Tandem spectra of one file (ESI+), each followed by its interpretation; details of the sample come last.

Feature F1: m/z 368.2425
Masse 81.0698 Int. 1846 "C6H9+"
Masse 89.0596 Int. 2693
Masse 93.0697 Int. 1844 "C7H9+"
Masse 95.0853 Int. 2496 "C7H11+"
Masse 105.0697 Int. 1932 "C8H9+"
Masse 107.0853 Int. 2514 "C8H11+"
Masse 109.0646 Int. 1565 "C7H9O+"
Masse 109.1010 Int. 4455 "C8H13+"
Masse 119.0852 Int. 1949 "C9H11+"
Masse 121.1009 Int. 2362
Masse 123.1165 Int. 2729 "C9H15+"
Masse 133.1008 Int. 2110
Masse 135.1163 Int. 1701 "C10H15+"
Masse 137.0956 Int. 2247 "C9H13O+"
Masse 147.1164 Int. 1752 "C11H15+"
Masse 151.0752 Int. 3081 "C9H11O2+"
Masse 159.1164 Int. 1714
Masse 161.1320 Int. 1495 "C12H17+"
Masse 173.1321 Int. 1816 "C13H17+"
Masse 179.1065 Int. 1926 "C11H15O2+"
Masse 227.1788 Int. 2179 "C17H23+"
Masse 239.1482 Int. 1659
Masse 259.2050 Int. 1694 "C18H27O+"
Masse 269.1891 Int. 1582 "C19H25O+ loss of CH9NO4"
Masse 273.1843 Int. 1738 "C18H25O2+ loss of C2H9NO3"
Masse 275.1637 Int. 1763 "C17H23O3+ loss of C3H11NO2"
Masse 287.2000 Int. 8153 "C19H27O2+ loss of CH7NO3"
Masse 291.1945 Int. 1802 "C18H27O3+ loss of C2H7NO2"
Masse 293.1740 Int. 3784 "C17H25O4+ loss of C3H9NO"
Masse 305.2097 Int. 6454 "C19H29O3+ loss of CH5NO2"
Masse 315.1945 Int. 4062 "C20H27O3+ loss of 2 H2O + NH3"
Masse 315.2312 Int. 3589
Masse 333.2050 Int. 9999 "C20H29O4+ loss of H2O + NH3"
Masse 333.2417 Int. 3276
Masse 350.1762 Int. 1575
Masse 351.2152 Int. 3537 "C20H31O5+ loss of NH3"
Call: Likely formula C20H30O5 ([M+NH4]+, ion C20H34NO5+). Retention 9.5 min.

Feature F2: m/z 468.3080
Masse 81.0698 Int. 384
Masse 83.0854 Int. 201
Masse 86.0963 Int. 1045 "C5H12N+"
Masse 87.0803 Int. 1538 "C5H11O+"
Masse 93.0697 Int. 286
Masse 95.0853 Int. 513 "C7H11+"
Masse 104.1065 Int. 193
Masse 105.0696 Int. 269
Masse 107.0853 Int. 363
Masse 109.0648 Int. 197
Masse 109.1009 Int. 375
Masse 115.0751 Int. 228
Masse 119.0852 Int. 253
Masse 121.1010 Int. 301
Masse 123.0800 Int. 230
Masse 123.1164 Int. 283
Masse 124.9995 Int. 474 "C2H6O4P+"
Masse 133.1009 Int. 274
Masse 135.0803 Int. 199
Masse 135.1163 Int. 227
Masse 137.0958 Int. 200
Masse 145.1013 Int. 215
Masse 145.1219 Int. 900 "C8H17O2+"
Masse 147.1162 Int. 215
Masse 159.1165 Int. 226
Masse 165.0903 Int. 205
Masse 184.0729 Int. 9999 "C5H15NO4P+"
Masse 236.1485 Int. 545
Masse 239.1066 Int. 200
Masse 240.1091 Int. 272
Masse 257.1161 Int. 308
Masse 258.1199 Int. 527
Masse 415.2356 Int. 201
Masse 415.2904 Int. 248
Masse 433.2072 Int. 215
Masse 433.2540 Int. 245
Call: Composition C22H47NO7P+; not identified further. Class: Glycerophospholipids. Retention 9.6 min.

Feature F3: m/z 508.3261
Masse 81.0699 Int. 702 "C6H9+"
Masse 91.0540 Int. 388
Masse 93.0697 Int. 653 "C7H9+"
Masse 95.0853 Int. 1223 "C7H11+"
Masse 97.0646 Int. 403 "C6H9O+"
Masse 104.1068 Int. 9999 "C5H14NO+"
Masse 105.0697 Int. 660 "C8H9+"
Masse 107.0854 Int. 861 "C8H11+"
Masse 109.0648 Int. 612 "C7H9O+"
Masse 109.1010 Int. 1012 "C8H13+"
Masse 119.0854 Int. 789 "C9H11+"
Masse 121.1009 Int. 962
Masse 123.0805 Int. 392
Masse 123.1166 Int. 691 "C9H15+"
Masse 125.0961 Int. 429 "C8H13O+"
Masse 131.0852 Int. 469 "C10H11+"
Masse 132.1016 Int. 2009 "C6H14NO2+"
Masse 133.1009 Int. 785
Masse 135.0803 Int. 498 "C9H11O+"
Masse 135.1168 Int. 640 "C10H15+"
Masse 137.1319 Int. 418 "C10H17+"
Masse 145.1010 Int. 500
Masse 147.1165 Int. 659 "C11H15+"
Masse 149.0957 Int. 615 "C10H13O+"
Masse 149.1324 Int. 463 "C11H17+"
Masse 152.1431 Int. 529 "C10H18N+"
Masse 157.1001 Int. 507 "C12H13+"
Masse 159.1165 Int. 525
Masse 161.0961 Int. 404 "C11H13O+"
Masse 161.1322 Int. 498 "C12H17+"
Masse 173.1316 Int. 583 "C13H17+"
Masse 175.1472 Int. 473 "C13H19+"
Masse 437.2613 Int. 412
Masse 455.2736 Int. 616
Masse 473.2912 Int. 581
Masse 508.3279 Int. 7441 "C28H46NO7+ (precursor)"
Call: Composition C28H46NO7+; not identified further. Retention 9.6 min.

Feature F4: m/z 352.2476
Masse 81.0698 Int. 587 "C6H9+"
Masse 93.0696 Int. 422 "C7H9+"
Masse 95.0852 Int. 940 "C7H11+"
Masse 105.0697 Int. 527 "C8H9+"
Masse 107.0853 Int. 846 "C8H11+"
Masse 109.1009 Int. 1033 "C8H13+"
Masse 113.0958 Int. 1267 "C7H13O+"
Masse 119.0852 Int. 821 "C9H11+"
Masse 121.1009 Int. 669
Masse 123.1165 Int. 552 "C9H15+"
Masse 125.0959 Int. 410 "C8H13O+"
Masse 131.0852 Int. 373
Masse 133.1007 Int. 584
Masse 135.1165 Int. 462 "C10H15+"
Masse 145.1008 Int. 699
Masse 147.1164 Int. 1028 "C11H15+"
Masse 149.0959 Int. 951 "C10H13O+"
Masse 151.1115 Int. 382
Masse 159.1166 Int. 634
Masse 169.1008 Int. 1147 "C13H13+"
Masse 171.1163 Int. 367
Masse 173.1317 Int. 457 "C13H17+"
Masse 185.1532 Int. 1799 "C11H21O2+"
Masse 197.1317 Int. 622
Masse 199.1474 Int. 627
Masse 201.1632 Int. 9999 "C15H21+"
Masse 211.1476 Int. 566
Masse 243.2099 Int. 390
Masse 247.1683 Int. 911 "C16H23O2+"
Masse 253.1943 Int. 1737 "C19H25+ loss of CH9NO4"
Masse 271.2047 Int. 7597 "C19H27O+ loss of CH7NO3"
Masse 289.2151 Int. 1443 "C19H29O2+ loss of CH5NO2"
Masse 299.1994 Int. 2129 "C20H27O2+ loss of 2 H2O + NH3"
Masse 317.2097 Int. 3015 "C20H29O3+ loss of H2O + NH3"
Masse 334.1777 Int. 660
Masse 335.2201 Int. 1202 "C20H31O4+ loss of NH3"
Call: Likely formula C20H30O4 ([M+NH4]+, ion C20H34NO4+). Retention 9.6 min.
Structure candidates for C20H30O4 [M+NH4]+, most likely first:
CC12CCC3(C1)C(=O)CC1C(C)(C(=O)O)CCCC1(C)C3C(O)C2 6%
CC12CCOC1C1C(=O)CC3C(C)(C(=O)O)CCCC3(C)C1CC2 5%
none of these 89%

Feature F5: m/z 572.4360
Masse 81.0698 Int. 206
Masse 85.0646 Int. 110
Masse 87.0805 Int. 176
Masse 89.0595 Int. 201
Masse 93.0696 Int. 152
Masse 95.0853 Int. 212
Masse 97.0646 Int. 104
Masse 99.0802 Int. 125
Masse 101.0959 Int. 347
Masse 105.0696 Int. 103
Masse 107.0854 Int. 137
Masse 109.0644 Int. 150
Masse 109.1013 Int. 170
Masse 115.0750 Int. 281
Masse 117.0908 Int. 1329 "C6H13O2+"
Masse 119.0852 Int. 184
Masse 121.1009 Int. 147
Masse 125.0958 Int. 106
Masse 131.1063 Int. 9999 "C7H15O2+"
Masse 133.1008 Int. 178
Masse 145.1216 Int. 168
Masse 147.1165 Int. 115
Masse 159.1165 Int. 103
Masse 159.1378 Int. 130
Masse 175.1325 Int. 476 "C9H19O3+"
Masse 189.1480 Int. 1642 "C10H21O3+"
Masse 233.1734 Int. 165
Masse 251.1850 Int. 114
Masse 447.3459 Int. 345
Masse 448.3493 Int. 143
Masse 555.4079 Int. 139
Call: Likely formula C28H58O10 ([M+NH4]+, ion C28H62NO10+). Class: Organooxygen compounds. Retention 9.7 min.
Structure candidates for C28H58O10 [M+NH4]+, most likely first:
COCC(C)OCC(C)OCC(C)OCC(C)OCC(C)OCC(C)OCC(C)OCC(C)OCC(C)O 24%
COC(C)COC(C)COC(C)COC(C)COC(C)COC(C)COC(C)COC(C)COC(C)CO 9%
none of these 67%
